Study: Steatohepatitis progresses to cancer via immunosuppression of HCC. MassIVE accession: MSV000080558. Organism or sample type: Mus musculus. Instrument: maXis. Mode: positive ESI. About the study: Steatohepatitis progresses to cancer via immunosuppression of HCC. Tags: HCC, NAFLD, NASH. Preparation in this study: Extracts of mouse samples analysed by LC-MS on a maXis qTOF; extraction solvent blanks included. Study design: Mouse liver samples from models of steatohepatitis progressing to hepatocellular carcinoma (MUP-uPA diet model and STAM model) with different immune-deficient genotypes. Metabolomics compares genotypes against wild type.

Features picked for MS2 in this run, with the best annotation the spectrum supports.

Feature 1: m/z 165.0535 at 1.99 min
(84.959, 10);
(103.073, 3);
(111.105, 3);
(119.050, 8) "C8H7O+ (loss of CH2O2)";
(122.985, 4);
(123.043, 20) "C7H7O2+ (loss of C2H2O)";
(124.047, 8);
(126.078, 3);
(131.003, 3);
(137.058, 32) "C8H9O2+ (loss of CO)";
(138.063, 3);
(142.037, 4);
(143.115, 3);
(147.042, 4) "C9H7O2+ (loss of H2O)";
(150.043, 5);
(152.029, 4);
(157.092, 3);
(165.053, 100) "C9H9O3+ (precursor)"
Result: Composition C9H9O3+; not identified further. Estimated probability 0.97.

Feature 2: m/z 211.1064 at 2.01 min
(120.080, 2) "C8H10N+ (loss of C2H5NO3)";
(122.024, 6) "C6H4NO2+ (loss of C4H11NO)";
(122.096, 13) "C8H12N+ (loss of C2H3NO3)";
(123.099, 1);
(139.122, 7) "C8H15N2+ (loss of C2O3)";
(140.035, 2) "C6H6NO3+ (loss of C4H9N)";
(148.075, 2) "C9H10NO+ (loss of CH5NO2)";
(149.108, 1);
(150.090, 4) "C9H12NO+ (loss of CH3NO2)";
(152.033, 6) "C7H6NO3+ (loss of C3H9N)";
(167.117, 13) "C9H15N2O+ (loss of CO2)";
(168.119, 1);
(175.086, 3) "C10H11N2O+ (loss of 2 H2O)";
(176.071, 1) "C10H10NO2+ (loss of H2O + NH3)";
(193.095, 1) "C10H13N2O2+ (loss of H2O)";
(194.081, 5) "C10H12NO3+ (loss of NH3)";
(211.106, 100) "C10H15N2O3+ (precursor)"
Result: Composition C10H15N2O3+; not identified further. Estimated probability 1.00.

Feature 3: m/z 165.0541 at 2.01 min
(81.070, 3) "C6H9+ (loss of C3O3)";
(108.962, 5);
(119.049, 3) "C8H7O+ (loss of CH2O2)";
(119.085, 3);
(120.079, 4);
(123.045, 12) "C7H7O2+ (loss of C2H2O)";
(124.024, 4);
(125.986, 9);
(137.059, 57) "C8H9O2+ (loss of CO)";
(139.110, 4);
(141.089, 4);
(142.965, 4);
(144.004, 4);
(147.112, 4);
(151.033, 4);
(158.089, 3);
(162.017, 6);
(165.054, 100) "C9H9O3+ (precursor)"
Result: Composition C9H9O3+; not identified further. Estimated probability 0.97.

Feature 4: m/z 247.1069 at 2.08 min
(85.029, 11) "C4H5O2+";
(114.068, 11);
(129.071, 10);
(129.103, 10);
(130.065, 12) "C9H8N+";
(155.059, 12) "C10H7N2+ (loss of C3H8O3)";
(156.080, 66) "C11H10N+ (loss of C2H5NO3)";
(157.081, 9);
(171.045, 12);
(174.089, 16);
(181.820, 10);
(185.098, 15);
(218.103, 9);
(219.111, 22) "C12H15N2O2+ (loss of CO)";
(221.123, 10);
(229.194, 13);
(230.079, 36) "C13H12NO3+ (loss of NH3)";
(247.106, 100) "C13H15N2O3+ (precursor)"
Result: Composition C13H15N2O3+; not identified further. Estimated probability 0.94.

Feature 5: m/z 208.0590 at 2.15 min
(116.049, 2);
(134.059, 3);
(144.043, 4) "C9H6NO+ (loss of CH2O2 + H2O)";
(148.038, 2);
(162.054, 100) "C9H8NO2+ (loss of CH2O2)";
(163.057, 7);
(190.048, 32) "C10H8NO3+ (loss of H2O)";
(191.052, 3);
(208.058, 39) "C10H10NO4+ (precursor)"
Result: Composition C10H10NO4+; not identified further. Estimated probability 1.00.

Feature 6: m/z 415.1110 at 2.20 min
(84.083, 2);
(86.096, 5);
(114.066, 2);
(116.067, 2);
(134.059, 3);
(144.044, 5) "C9H6NO+";
(148.078, 3);
(162.054, 91) "C9H8NO2+";
(163.058, 5);
(190.048, 15) "C10H8NO3+";
(208.059, 100) "C10H10NO4+";
(209.063, 9);
(215.137, 3);
(219.075, 3);
(237.131, 3);
(287.117, 2);
(413.197, 3);
(413.282, 3)
Result: Composition C20H19N2O8+; not identified further. Estimated probability 0.98.

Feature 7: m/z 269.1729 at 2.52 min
(133.101, 4) "C10H13+";
(135.080, 3) "C9H11O+";
(147.118, 4);
(151.109, 5);
(161.133, 3) "C12H17+";
(173.130, 4);
(175.112, 6) "C12H15O+ (loss of C3H10O3)";
(179.105, 5) "C11H15O2+ (loss of C4H10O2)";
(189.126, 3) "C13H17O+ (loss of C2H8O3)";
(191.142, 5) "C13H19O+ (loss of C2H6O3)";
(193.119, 5);
(203.141, 4) "C14H19O+ (loss of CH6O3)";
(205.158, 4) "C14H21O+ (loss of CH2O2 + H2O)";
(207.137, 4) "C13H19O2+ (loss of C2H6O2)";
(221.152, 4) "C14H21O2+ (loss of CH4O2)";
(233.152, 17) "C15H21O2+ (loss of 2 H2O)";
(251.163, 21) "C15H23O3+ (loss of H2O)";
(269.173, 100) "C15H25O4+ (precursor)"
Result: Likely formula C15H24O4 ([M+H]+, ion C15H25O4+). Estimated probability 0.81.

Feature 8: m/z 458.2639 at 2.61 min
(86.097, 5) "C5H12N+";
(123.043, 4) "C7H7O2+";
(165.054, 4) "C9H9O3+";
(205.134, 6) "C12H17N2O+";
(206.117, 23) "C12H16NO2+";
(207.118, 4);
(221.126, 4) "C12H17N2O2+";
(222.110, 27) "C12H16NO3+";
(269.126, 5) "C16H17N2O2+";
(292.197, 4);
(293.182, 7) "C16H25N2O3+";
(294.219, 8) "C21H28N+";
(310.208, 4);
(315.132, 16) "C17H19N2O4+";
(428.214, 5) "C23H30N3O5+ (loss of C2H6)";
(441.241, 6);
(456.213, 11);
(458.264, 100) "C25H36N3O5+ (precursor)"
Result: Likely formula C25H35N3O5 ([M+H]+, ion C25H36N3O5+). Likely class: Phenols. Estimated probability 0.91.

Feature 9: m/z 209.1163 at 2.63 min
(83.048, 6) "C5H7O+";
(105.071, 8);
(107.084, 13) "C8H11+";
(121.102, 13);
(131.086, 69) "C10H11+ (loss of C2H6O3)";
(132.090, 8);
(141.082, 7);
(145.095, 9);
(147.081, 7);
(149.095, 29) "C10H13O+ (loss of C2H4O2)";
(150.106, 6);
(157.079, 6);
(163.079, 6);
(163.119, 8);
(164.142, 7);
(191.107, 34) "C12H15O2+ (loss of H2O)";
(201.140, 6);
(209.115, 100) "C12H17O3+ (precursor)"
Result: Composition C12H17O3+; not identified further. Estimated probability 0.99.

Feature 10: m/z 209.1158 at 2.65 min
(86.099, 4);
(93.071, 6);
(107.084, 12) "C8H11+";
(121.065, 10) "C8H9O+ (loss of C4H8O2)";
(121.099, 9) "C9H13+ (loss of C3H4O3)";
(131.085, 19) "C10H11+ (loss of C2H6O3)";
(132.087, 6);
(135.116, 3) "C10H15+ (loss of C2H2O3)";
(141.053, 4) "C7H9O3+ (loss of C5H8)";
(145.103, 9);
(149.096, 21) "C10H13O+ (loss of C2H4O2)";
(153.057, 12);
(162.057, 3);
(163.109, 20) "C11H15O+ (loss of CH2O2)";
(167.067, 8);
(167.110, 4);
(191.106, 13) "C12H15O2+ (loss of H2O)";
(209.116, 100) "C12H17O3+ (precursor)"
Result: Composition C12H17O3+; not identified further. Estimated probability 0.99.

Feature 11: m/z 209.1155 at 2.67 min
(93.069, 7) "C7H9+";
(105.071, 8);
(107.046, 9);
(107.085, 13) "C8H11+";
(111.043, 6) "C6H7O2+ (loss of C6H10O)";
(117.068, 6) "C9H9+ (loss of C3H8O3)";
(131.061, 5);
(131.084, 29) "C10H11+ (loss of C2H6O3)";
(140.078, 6);
(145.103, 9);
(146.104, 5);
(149.095, 25) "C10H13O+ (loss of C2H4O2)";
(151.135, 5);
(165.089, 8) "C10H13O2+ (loss of C2H4O)";
(191.106, 41) "C12H15O2+ (loss of H2O)";
(192.105, 8);
(200.142, 5);
(209.117, 100) "C12H17O3+ (precursor)"
Result: Composition C12H17O3+; not identified further. Estimated probability 0.97.

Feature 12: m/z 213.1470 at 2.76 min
(93.070, 6) "C7H9+";
(107.086, 6) "C8H11+";
(125.058, 10) "C7H9O2+ (loss of C5H12O)";
(135.117, 100) "C10H15+ (loss of C2H6O3)";
(136.118, 11);
(139.077, 4);
(149.130, 8) "C11H17+ (loss of CH2O2 + H2O)";
(151.076, 5);
(154.069, 6);
(160.116, 6);
(162.003, 5);
(172.958, 5);
(177.078, 9);
(177.123, 6);
(189.059, 4);
(195.136, 82) "C12H19O2+ (loss of H2O)";
(196.138, 7);
(213.146, 33) "C12H21O3+ (precursor)"
Result: Likely formula C12H20O3 ([M+H]+, ion C12H21O3+). Estimated probability 0.94.
Structure candidates for C12H20O3 [M+H]+, most likely first: cucurbic acid, CCC=CCC1C(O)CCC1CC(=O)O 0.26 | not listed 0.74

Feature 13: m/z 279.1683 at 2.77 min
(86.097, 51) "C5H12N+";
(107.049, 11) "C7H7O+";
(114.102, 7);
(120.080, 100) "C8H10N+";
(121.083, 17);
(123.050, 5);
(131.125, 6);
(166.082, 6);
(186.060, 8);
(188.051, 5);
(212.102, 7);
(217.121, 6) "C14H17O2+ (loss of CH6N2O)";
(220.984, 5);
(233.161, 9);
(247.077, 6);
(253.030, 6);
(277.165, 20);
(279.167, 78) "C15H23N2O3+ (precursor)"
Result: Likely formula C15H22N2O3 ([M+H]+, ion C15H23N2O3+). Likely class: Carboxylic acids and derivatives. Estimated probability 0.97.

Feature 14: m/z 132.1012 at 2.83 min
(86.097, 100) "C5H12N+ (loss of CH2O2)";
(104.004, 4);
(120.027, 15);
(122.012, 4);
(132.101, 96) "C6H14NO2+ (precursor)"
Result: Likely formula C6H13NO2 ([M+H]+, ion C6H14NO2+). Likely class: Carboxylic acids and derivatives. Estimated probability 0.95.
Structure candidates for C6H13NO2 [M+H]+, most likely first: Isoleucine, CCC(C)C(N)C(=O)O 0.30 | Leucine, CC(C)CC(N)C(=O)O 0.05 | not listed 0.65

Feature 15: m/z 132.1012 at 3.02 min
(86.097, 50) "C5H12N+ (loss of CH2O2)";
(98.979, 9);
(113.962, 14);
(118.959, 5);
(132.102, 100) "C6H14NO2+ (precursor)"
Result: Likely formula C6H13NO2 ([M+H]+, ion C6H14NO2+). Likely class: Carboxylic acids and derivatives. Estimated probability 0.94.
Structure candidates for C6H13NO2 [M+H]+, most likely first: Isoleucine, CCC(C)C(N)C(=O)O 0.30 | Leucine, CC(C)CC(N)C(=O)O 0.05 | not listed 0.65

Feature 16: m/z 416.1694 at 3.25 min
(107.049, 4);
(118.087, 6) "C5H12NO2+";
(179.033, 5) "C9H7O4+";
(193.049, 16) "C10H9O4+";
(194.052, 2);
(299.090, 100) "C17H15O5+";
(300.093, 16);
(301.095, 2);
(329.068, 2);
(359.076, 1);
(383.075, 3);
(401.102, 1);
(414.198, 2);
(416.164, 4) "C22H26NO7+ (precursor)"
Result: Composition C22H26NO7+; not identified further. Estimated probability 0.90.

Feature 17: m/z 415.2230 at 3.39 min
(86.099, 3);
(107.050, 5) "C7H7O+";
(137.059, 27) "C8H9O2+";
(149.058, 5) "C9H9O2+";
(217.128, 3);
(220.133, 21) "C13H18NO2+";
(221.137, 3);
(237.159, 23) "C13H21N2O2+";
(250.144, 36) "C14H20NO3+";
(251.146, 6);
(267.169, 29) "C14H23N2O3+";
(268.177, 4);
(297.074, 15);
(298.082, 3);
(367.129, 3);
(413.100, 3);
(413.244, 4);
(415.222, 100) "C23H31N2O5+ (precursor)"
Result: Likely formula C23H30N2O5 ([M+H]+, ion C23H31N2O5+). Likely class: Phenols. Estimated probability 0.95.
Structure candidates for C23H30N2O5 [M+H]+, most likely first: COc1cc(CCC(=O)NCCCCNC(=O)CCc2ccc(O)cc2)ccc1O (in silico) 0.19 | not listed 0.81

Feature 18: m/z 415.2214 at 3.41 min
(86.098, 1);
(137.060, 13) "C8H9O2+";
(179.032, 3) "C9H7O4+";
(179.065, 2) "C5H11N2O5+";
(220.131, 20) "C13H18NO2+";
(221.135, 3);
(237.159, 19) "C13H21N2O2+";
(238.161, 2);
(250.142, 17) "C14H20NO3+";
(251.148, 3);
(267.169, 14) "C14H23N2O3+";
(268.171, 2);
(297.073, 3);
(299.091, 6) "C17H15O5+";
(300.091, 2);
(413.248, 2);
(413.305, 2);
(415.221, 100) "C23H31N2O5+ (precursor)"
Result: Likely formula C23H30N2O5 ([M+H]+, ion C23H31N2O5+). Likely class: Phenols. Estimated probability 0.96.
Structure candidates for C23H30N2O5 [M+H]+, most likely first: COc1cc(CCC(=O)NCCCCNC(=O)CCc2ccc(O)cc2)ccc1O (in silico) 0.20 | not listed 0.80

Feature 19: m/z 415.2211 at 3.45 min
(107.050, 9) "C7H7O+";
(137.059, 28) "C8H9O2+";
(149.058, 3) "C9H9O2+";
(179.032, 9) "C9H7O4+";
(179.071, 3);
(220.132, 41) "C13H18NO2+";
(221.135, 6);
(237.159, 31) "C13H21N2O2+";
(238.163, 5);
(250.142, 33) "C14H20NO3+";
(251.144, 4);
(267.169, 45) "C14H23N2O3+";
(268.167, 4) "C18H22NO+";
(297.070, 3);
(299.088, 10) "C17H15O5+";
(300.088, 3);
(413.259, 8);
(415.222, 100) "C23H31N2O5+ (precursor)"
Result: Likely formula C23H30N2O5 ([M+H]+, ion C23H31N2O5+). Likely class: Phenols. Estimated probability 0.96.
Structure candidates for C23H30N2O5 [M+H]+, most likely first: COc1cc(CCC(=O)NCCCCNC(=O)CCc2ccc(O)cc2)ccc1O (in silico) 0.20 | not listed 0.80

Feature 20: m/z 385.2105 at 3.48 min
(85.924, 3);
(107.048, 4) "C7H7O+";
(121.064, 9) "C8H9O+";
(149.059, 17) "C9H9O2+";
(178.087, 6);
(183.051, 5);
(219.144, 8);
(220.132, 85) "C13H18NO2+";
(221.134, 8);
(237.159, 63) "C13H21N2O2+";
(238.162, 8);
(289.182, 3);
(353.248, 3);
(368.191, 3);
(369.226, 3);
(376.122, 2);
(383.276, 3);
(385.210, 100) "C22H29N2O4+ (precursor)"
Result: Composition C22H29N2O4+; not identified further. Estimated probability 0.99.

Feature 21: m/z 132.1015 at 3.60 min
(86.097, 100) "C5H12N+ (loss of CH2O2)";
(90.947, 11);
(111.914, 10);
(112.117, 3);
(120.022, 7);
(132.103, 93) "C6H14NO2+ (precursor)"
Result: Likely formula C6H13NO2 ([M+H]+, ion C6H14NO2+). Likely class: Carboxylic acids and derivatives. Estimated probability 0.95.
Structure candidates for C6H13NO2 [M+H]+, most likely first: Isoleucine, CCC(C)C(N)C(=O)O 0.30 | Leucine, CC(C)CC(N)C(=O)O 0.04 | not listed 0.66

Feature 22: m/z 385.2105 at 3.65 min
(107.051, 1);
(121.064, 8) "C8H9O+";
(149.059, 10) "C9H9O2+";
(150.062, 2);
(166.083, 1);
(219.149, 1);
(220.132, 39) "C13H18NO2+";
(221.136, 4);
(222.138, 1);
(237.158, 37) "C13H21N2O2+";
(238.161, 6);
(353.108, 1);
(367.199, 1);
(383.122, 1);
(383.156, 1);
(383.201, 2);
(383.242, 1);
(385.210, 100) "C22H29N2O4+ (precursor)"
Result: Composition C22H29N2O4+; not identified further. Estimated probability 0.99.

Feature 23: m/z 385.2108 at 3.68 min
(86.096, 1);
(107.048, 1);
(121.064, 7) "C8H9O+";
(122.067, 1);
(149.058, 9) "C9H9O2+";
(166.087, 1);
(219.145, 2);
(220.132, 32) "C13H18NO2+";
(221.135, 3);
(237.158, 34) "C13H21N2O2+";
(238.160, 4);
(329.115, 1);
(367.199, 2) "C22H27N2O3+ (loss of H2O)";
(368.202, 1);
(369.151, 1);
(383.164, 1);
(383.200, 2);
(385.211, 100) "C22H29N2O4+ (precursor)"
Result: Composition C22H29N2O4+; not identified further. Estimated probability 0.99.

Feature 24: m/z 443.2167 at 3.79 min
(117.033, 11) "C8H5O+";
(137.061, 3);
(145.028, 33) "C9H5O2+";
(146.031, 4);
(148.111, 18) "C10H14N+";
(149.058, 4) "C9H9O2+";
(149.116, 8);
(177.054, 100) "C10H9O3+";
(178.056, 11);
(179.065, 4);
(235.141, 19) "C13H19N2O2+";
(236.147, 4);
(248.064, 5);
(250.143, 8) "C14H20NO3+";
(267.169, 37) "C14H23N2O3+";
(268.173, 6);
(293.151, 5) "C20H21O2+";
(443.216, 75) "C24H31N2O6+ (precursor)"
Result: Composition C24H31N2O6+; not identified further. Likely class: Cinnamic acids and derivatives. Estimated probability 0.99.

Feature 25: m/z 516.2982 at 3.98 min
(119.085, 11);
(126.022, 42) "C2H8NO3S+";
(161.134, 10) "C9H21S+";
(185.128, 7);
(208.064, 10) "C7H14NO4S+";
(227.136, 9);
(295.234, 9);
(300.124, 7) "C14H22NO4S+";
(319.240, 12) "C24H31+";
(337.248, 33) "C24H33O+";
(355.262, 10);
(450.261, 10);
(462.266, 65) "C26H40NO4S+ (loss of 3 H2O)";
(463.276, 14);
(480.276, 100) "C26H42NO5S+ (loss of 2 H2O)";
(481.278, 31);
(498.287, 24);
(516.295, 8) "C26H46NO7S+ (precursor)"
Result: [M+H]+ of C26H45NO7S. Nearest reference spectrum taurohyocholic acid, CC(CCC(=O)NCCS(=O)(=O)O)C1CCC2C3C(O)C(O)C4CC(O)CCC4(C)C3CCC12C; the fit is partial, so an isomer is as likely. Alternative with the same formula: Taurocholic acid (CC(CCC(=O)NCCS(=O)(=O)O)C1CCC2C3C(O)CC4CC(O)CCC4(C)C3CC(O)C12C). Belongs to Lipids and lipid-like molecules / Steroids and steroid derivatives.

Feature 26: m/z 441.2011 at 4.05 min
(117.032, 5) "C8H5O+";
(145.028, 19) "C9H5O2+";
(146.030, 2);
(149.058, 3) "C9H9O2+";
(177.053, 100) "C10H9O3+ feruloyl acylium";
(178.056, 8);
(179.058, 2);
(248.126, 3) "C14H18NO3+";
(265.153, 39) "C14H21N2O3+";
(266.157, 6);
(291.132, 6);
(441.201, 71) "C24H29N2O6+ (precursor)"
Result: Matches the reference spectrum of Diferuloyl putrescine. Formula C24H28N2O6, ion [M+H]+, structure COc1cc(C=CC(=O)NCCCCNC(=O)C=Cc2ccc(O)c(OC)c2)ccc1O. (Phenols)

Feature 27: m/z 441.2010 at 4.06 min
(117.033, 4) "C8H5O+";
(134.035, 2);
(145.028, 22) "C9H5O2+";
(146.032, 2);
(149.059, 3) "C9H9O2+";
(177.053, 100) "C10H9O3+ feruloyl acylium";
(178.057, 8);
(248.123, 1);
(265.153, 45) "C14H21N2O3+";
(266.157, 6);
(291.132, 7);
(292.135, 1);
(441.201, 73) "C24H29N2O6+ (precursor)"
Result: Diferuloyl putrescine, C24H28N2O6, [M+H]+, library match (level 2). SMILES COc1cc(C=CC(=O)NCCCCNC(=O)C=Cc2ccc(O)c(OC)c2)ccc1O. Compound class: Benzenoids / Phenols.

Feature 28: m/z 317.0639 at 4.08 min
(153.019, 1);
(192.041, 1);
(199.983, 1);
(203.029, 1);
(217.048, 1);
(218.051, 1);
(227.030, 1);
(245.041, 1) "C13H9O5+ (loss of C3H4O2)";
(273.037, 2) "C14H9O6+ (loss of C2H4O)";
(274.046, 29);
(275.047, 3);
(278.129, 1);
(298.152, 1);
(301.963, 1);
(302.041, 36);
(303.045, 6);
(307.148, 1);
(317.064, 100) "C16H13O7+ (precursor)"
Result: Composition C16H13O7+; not identified further. Estimated probability 1.00.

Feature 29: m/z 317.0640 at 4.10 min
(153.016, 1);
(175.044, 1);
(203.033, 4) "C11H7O4+";
(218.058, 1);
(219.069, 1);
(228.043, 1);
(229.043, 1);
(273.038, 2) "C14H9O6+ (loss of C2H4O)";
(274.045, 36);
(275.049, 6);
(276.053, 1);
(287.128, 1);
(289.210, 1);
(302.041, 35);
(303.044, 6);
(304.046, 1);
(315.084, 1);
(317.064, 100) "C16H13O7+ (precursor)"
Result: Composition C16H13O7+; not identified further. Likely class: Flavonoids. Estimated probability 1.00.
